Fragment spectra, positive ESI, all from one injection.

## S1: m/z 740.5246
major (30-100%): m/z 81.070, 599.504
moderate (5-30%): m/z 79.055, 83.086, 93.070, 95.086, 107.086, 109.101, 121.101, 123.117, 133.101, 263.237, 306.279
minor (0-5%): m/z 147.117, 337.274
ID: [M+H]+ of PE 36:4, C41H74NO8P (rule-based lipid annotation). Retention time: 5.1 min.
Assigned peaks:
  79.055 = C6H7+
  81.070 = C6H9+
  83.086 = C6H11+
  93.070 = C7H9+
  95.086 = C7H11+
  107.086 = C8H11+
  109.101 = C8H13+
  121.101 = C9H13+
  123.117 = C9H15+
  133.101 = C10H13+
  147.117 = C11H15+
  263.237 = C18H31O+
  306.279 = C20H36NO+
  337.274 = C21H37O3+
  599.504 = C39H67O4+ loss of C2H8NO4P

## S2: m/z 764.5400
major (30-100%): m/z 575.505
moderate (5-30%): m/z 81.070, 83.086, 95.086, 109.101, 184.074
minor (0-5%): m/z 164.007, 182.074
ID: PG 34:2, C40H75O10P, [M+NH4]+; phosphatidylglycerol (or its isomer BMP) by its class-specific fragments. Only the total of carbons and double bonds is known. Retention time: 5.1 min.
Assigned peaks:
  81.070 = C6H9+
  83.086 = C6H11+
  95.086 = C7H11+
  109.101 = C8H13+
  575.505 = C37H67O4+ loss of C3H12NO6P

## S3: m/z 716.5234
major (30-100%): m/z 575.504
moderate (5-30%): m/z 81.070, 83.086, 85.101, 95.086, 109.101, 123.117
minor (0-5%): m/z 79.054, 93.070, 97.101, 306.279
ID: phosphatidylethanolamine; PE 34:2; C39H74NO8P; [M+H]+. Retention time: 5.0 min.
Assigned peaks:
  79.054 = C6H7+
  81.070 = C6H9+
  83.086 = C6H11+
  85.101 = C6H13+
  93.070 = C7H9+
  95.086 = C7H11+
  97.101 = C7H13+
  109.101 = C8H13+
  123.117 = C9H15+
  306.279 = C20H36NO+
  575.504 = C37H67O4+ loss of C2H8NO4P

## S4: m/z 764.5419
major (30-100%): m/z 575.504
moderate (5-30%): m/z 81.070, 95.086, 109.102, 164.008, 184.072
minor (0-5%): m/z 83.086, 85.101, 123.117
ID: phosphatidylglycerol (or its isomer BMP); PG 34:2; C40H75O10P; [M+NH4]+. Sum composition; the individual chains are not resolved. Retention time: 5.1 min.
Assigned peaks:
  81.070 = C6H9+
  83.086 = C6H11+
  85.101 = C6H13+
  95.086 = C7H11+
  109.102 = C8H13+
  123.117 = C9H15+
  575.504 = C37H67O4+ loss of C3H12NO6P

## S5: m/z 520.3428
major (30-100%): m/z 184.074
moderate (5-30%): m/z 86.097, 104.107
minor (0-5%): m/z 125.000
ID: LPC 18:2, C26H50NO7P, [M+H]+; lysophosphatidylcholine by its class-specific fragments. Retention time: 5.0 min.
Assigned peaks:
  86.097 = C5H12N+
  104.107 = C5H14NO+
  125.000 = C2H6O4P+
  184.074 = C5H15NO4P+

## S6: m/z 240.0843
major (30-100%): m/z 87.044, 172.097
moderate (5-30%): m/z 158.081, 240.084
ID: Ion C9H15NNaO5+, likely [M+Na]+ of C9H15NO5; structure open. Likely class: Carboxylic acids and derivatives. Another ion of the same compound would help confirm this. Retention time: 4.9 min.
Assigned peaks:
  87.044 = C4H7O2+ loss of C5H8NNaO3
  158.081 = C7H12NO3+ loss of C2H3NaO2
  172.097 = C8H14NO3+ loss of CHNaO2
  240.084 = C9H15NNaO5+ precursor

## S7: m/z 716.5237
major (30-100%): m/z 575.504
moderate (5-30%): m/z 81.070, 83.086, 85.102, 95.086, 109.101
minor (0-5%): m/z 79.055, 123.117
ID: [M+H]+ of PE 34:2, C39H74NO8P (rule-based lipid annotation). Only the total of carbons and double bonds is known. Retention time: 4.8 min.
Assigned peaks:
  79.055 = C6H7+
  81.070 = C6H9+
  83.086 = C6H11+
  85.102 = C6H13+
  95.086 = C7H11+
  109.101 = C8H13+
  123.117 = C9H15+
  575.504 = C37H67O4+ loss of C2H8NO4P

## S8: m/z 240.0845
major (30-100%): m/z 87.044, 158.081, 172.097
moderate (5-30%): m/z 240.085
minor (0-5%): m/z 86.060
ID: Ion C9H15NNaO5+, likely [M+Na]+ of C9H15NO5; structure open. Likely class: Carboxylic acids and derivatives. Another ion of the same compound would help confirm this. Retention time: 4.8 min.
Assigned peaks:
  86.060 = C4H8NO+ loss of C5H7NaO4
  87.044 = C4H7O2+ loss of C5H8NNaO3
  158.081 = C7H12NO3+ loss of C2H3NaO2
  172.097 = C8H14NO3+ loss of CHNaO2
  240.085 = C9H15NNaO5+ precursor

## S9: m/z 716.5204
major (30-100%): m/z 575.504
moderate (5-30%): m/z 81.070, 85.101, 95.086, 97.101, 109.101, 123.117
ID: [M+H]+ of PE 34:2, C39H74NO8P (rule-based lipid annotation). Retention time: 4.8 min.
Assigned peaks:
  81.070 = C6H9+
  85.101 = C6H13+
  95.086 = C7H11+
  97.101 = C7H13+
  109.101 = C8H13+
  123.117 = C9H15+
  575.504 = C37H67O4+ loss of C2H8NO4P

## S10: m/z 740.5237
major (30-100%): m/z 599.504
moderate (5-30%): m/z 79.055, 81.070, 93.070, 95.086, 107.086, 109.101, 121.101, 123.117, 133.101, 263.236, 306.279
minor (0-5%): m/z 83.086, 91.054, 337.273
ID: Fragments are those of a phosphatidylethanolamine. Mass fits PE 36:4, C41H74NO8P, as [M+H]+. Only the total of carbons and double bonds is known. Retention time: 5.0 min.
Assigned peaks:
  79.055 = C6H7+
  81.070 = C6H9+
  83.086 = C6H11+
  91.054 = C7H7+
  93.070 = C7H9+
  95.086 = C7H11+
  107.086 = C8H11+
  109.101 = C8H13+
  121.101 = C9H13+
  123.117 = C9H15+
  133.101 = C10H13+
  263.236 = C18H31O+
  306.279 = C20H36NO+
  337.273 = C21H37O3+
  599.504 = C39H67O4+ loss of C2H8NO4P

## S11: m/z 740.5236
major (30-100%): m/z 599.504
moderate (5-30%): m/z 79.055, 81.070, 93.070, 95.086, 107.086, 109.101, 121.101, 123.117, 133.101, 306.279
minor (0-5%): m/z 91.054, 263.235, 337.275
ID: Lipid: PE 36:4 (C41H74NO8P, [M+H]+). Retention time: 4.9 min.
Assigned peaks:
  79.055 = C6H7+
  81.070 = C6H9+
  91.054 = C7H7+
  93.070 = C7H9+
  95.086 = C7H11+
  107.086 = C8H11+
  109.101 = C8H13+
  121.101 = C9H13+
  123.117 = C9H15+
  133.101 = C10H13+
  263.235 = C18H31O+
  306.279 = C20H36NO+
  337.275 = C21H37O3+
  599.504 = C39H67O4+ loss of C2H8NO4P

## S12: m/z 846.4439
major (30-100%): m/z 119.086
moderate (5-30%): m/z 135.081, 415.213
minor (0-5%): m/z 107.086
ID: No confident match or formula. Retention time: 4.9 min.

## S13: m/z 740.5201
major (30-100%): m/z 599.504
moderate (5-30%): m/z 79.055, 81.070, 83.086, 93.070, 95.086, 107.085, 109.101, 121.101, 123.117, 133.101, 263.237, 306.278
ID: Level 3: PE 36:4 | C41H74NO8P | [M+H]+. Retention time: 4.8 min.
Assigned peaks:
  79.055 = C6H7+
  81.070 = C6H9+
  83.086 = C6H11+
  93.070 = C7H9+
  95.086 = C7H11+
  107.085 = C8H11+
  109.101 = C8H13+
  121.101 = C9H13+
  123.117 = C9H15+
  133.101 = C10H13+
  263.237 = C18H31O+
  306.278 = C20H36NO+
  599.504 = C39H67O4+ loss of C2H8NO4P

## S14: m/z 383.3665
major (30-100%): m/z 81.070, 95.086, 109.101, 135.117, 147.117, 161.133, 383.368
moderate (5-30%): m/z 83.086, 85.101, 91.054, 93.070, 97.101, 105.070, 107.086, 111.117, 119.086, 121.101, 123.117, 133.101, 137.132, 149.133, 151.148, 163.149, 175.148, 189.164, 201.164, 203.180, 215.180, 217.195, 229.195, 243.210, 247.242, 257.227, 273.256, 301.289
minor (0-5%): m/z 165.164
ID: Ion formula C28H47+; adduct and structure open. Likely class: Steroids and steroid derivatives. Retention time: 4.8 min.
Chance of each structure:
  Campesterol, CC(C)C(C)CCC(C)C1CCC2C3CC=C4CC(O)CCC4(C)C3CCC12C as [M+H-H2O]+, p=0.26
  6alpha-hydroxycampestanol, CC(C)C(C)CCC(C)C1CCC2C3CC(O)C4CC(O)CCC4(C)C3CCC12C as [M+H-2H2O]+, p=0.04
  other, p=0.70
Assigned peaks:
  81.070 = C6H9+
  83.086 = C6H11+
  85.101 = C6H13+
  91.054 = C7H7+
  93.070 = C7H9+
  95.086 = C7H11+
  97.101 = C7H13+
  105.070 = C8H9+
  107.086 = C8H11+
  109.101 = C8H13+
  111.117 = C8H15+
  119.086 = C9H11+
  121.101 = C9H13+
  123.117 = C9H15+
  133.101 = C10H13+
  135.117 = C10H15+
  137.132 = C10H17+
  147.117 = C11H15+
  149.133 = C11H17+
  151.148 = C11H19+
  161.133 = C12H17+
  163.149 = C12H19+
  165.164 = C12H21+
  175.148 = C13H19+
  189.164 = C14H21+ loss of C14H26
  201.164 = C15H21+ loss of C13H26
  203.180 = C15H23+ loss of C13H24
  215.180 = C16H23+ loss of C12H24
  217.195 = C16H25+ loss of C12H22
  229.195 = C17H25+ loss of C11H22
  243.210 = C18H27+ loss of C10H20
  247.242 = C18H31+ loss of C10H16
  257.227 = C19H29+ loss of C9H18
  273.256 = C20H33+ loss of C8H14
  301.289 = C22H37+ loss of C6H10
  383.368 = C28H47+ precursor

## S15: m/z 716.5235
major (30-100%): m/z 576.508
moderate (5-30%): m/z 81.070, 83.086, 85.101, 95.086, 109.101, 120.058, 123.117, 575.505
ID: Ion C39H75NO8P+, likely [M+H]+ of C39H74NO8P; structure open. Likely class: Glycerophospholipids. Retention time: 4.9 min.
Assigned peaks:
  81.070 = C6H9+
  83.086 = C6H11+
  85.101 = C6H13+
  95.086 = C7H11+
  109.101 = C8H13+
  123.117 = C9H15+
  575.505 = C37H67O4+ loss of C2H8NO4P
  576.508 = C37H68O4+•

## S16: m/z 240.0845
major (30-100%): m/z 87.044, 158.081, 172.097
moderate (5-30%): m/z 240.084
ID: Ion C9H15NNaO5+, likely [M+Na]+ of C9H15NO5; structure open. Likely class: Carboxylic acids and derivatives. Another ion of the same compound would help confirm this. Retention time: 5.0 min.
Assigned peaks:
  87.044 = C4H7O2+ loss of C5H8NNaO3
  158.081 = C7H12NO3+ loss of C2H3NaO2
  172.097 = C8H14NO3+ loss of CHNaO2
  240.084 = C9H15NNaO5+ precursor

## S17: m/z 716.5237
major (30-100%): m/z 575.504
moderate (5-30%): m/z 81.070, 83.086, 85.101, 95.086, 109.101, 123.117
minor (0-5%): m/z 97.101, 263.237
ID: Fragments are those of a phosphatidylethanolamine. Mass fits PE 34:2, C39H74NO8P, as [M+H]+. Retention time: 4.9 min.
Assigned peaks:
  81.070 = C6H9+
  83.086 = C6H11+
  85.101 = C6H13+
  95.086 = C7H11+
  97.101 = C7H13+
  109.101 = C8H13+
  123.117 = C9H15+
  263.237 = C18H31O+
  575.504 = C37H67O4+ loss of C2H8NO4P

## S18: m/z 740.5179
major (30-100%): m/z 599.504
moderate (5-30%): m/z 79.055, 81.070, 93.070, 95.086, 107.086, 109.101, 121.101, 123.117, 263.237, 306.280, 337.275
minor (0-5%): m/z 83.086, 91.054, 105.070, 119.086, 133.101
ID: Ion formula C41H75NO8P+; adduct and structure open. Likely class: Glycerophospholipids. Retention time: 4.9 min.
Assigned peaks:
  79.055 = C6H7+
  81.070 = C6H9+
  83.086 = C6H11+
  91.054 = C7H7+
  93.070 = C7H9+
  95.086 = C7H11+
  105.070 = C8H9+
  107.086 = C8H11+
  109.101 = C8H13+
  119.086 = C9H11+
  121.101 = C9H13+
  123.117 = C9H15+
  133.101 = C10H13+
  263.237 = C18H31O+
  306.280 = C20H36NO+
  337.275 = C21H37O3+
  599.504 = C39H67O4+ loss of C2H8NO4P

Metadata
MS platform: Q-Exactive
Run type: blank
Data set: Corn Time Laps II
Tags: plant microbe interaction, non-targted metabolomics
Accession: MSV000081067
